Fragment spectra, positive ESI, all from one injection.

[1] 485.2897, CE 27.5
MAJOR (25-100%): [91.055 [C7H7+],133.101 [C10H13+]]
MODERATE (5-25%): [105.070 [C8H9+]]
MINOR (0-5%): [104.062]
Call: [M+H]+ of C29H40O6; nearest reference CCCc1ccc(C2OC(C(O)CO)C3OC(c4ccc(CCC)cc4)OC(CCC)C3O2)cc1, or a close isomer. Class: Benzenoids / Benzene and substituted derivatives.

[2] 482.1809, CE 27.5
MAJOR (25-100%): [121.065 [C8H9O+],144.081 [C10H10N+],348.159 [C19H24O6+•]]
MODERATE (5-25%): [66.948,70.066 [C4H8N+],91.055 [C7H7+],93.070 [C7H9+],103.055 [C8H7+],107.050 [C7H7O+],137.060 [C8H9O2+],144.049,212.181,254.119 [C16H16NO2+],351.881]
Call: Best ion formula, uncertain: C26H28NO8+.

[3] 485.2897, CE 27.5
MAJOR (25-100%): [91.055 [C7H7+],133.101 [C10H13+]]
MODERATE (5-25%): [105.070 [C8H9+]]
MINOR (0-5%): [104.062]
Call: C29H40O6, [M+H]+: CCCc1ccc(C2OC(C(O)CO)C3OC(c4ccc(CCC)cc4)OC(CCC)C3O2)cc1 or an isomer (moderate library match). Belongs to Benzenoids > Benzene and substituted derivatives.

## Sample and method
Species named by the depositors: Marchantia polymorpha
Acquired on: Q Exactive
Title: Reference metabolome of Marchantia polymorpha, several tissues, redundant spectra removed
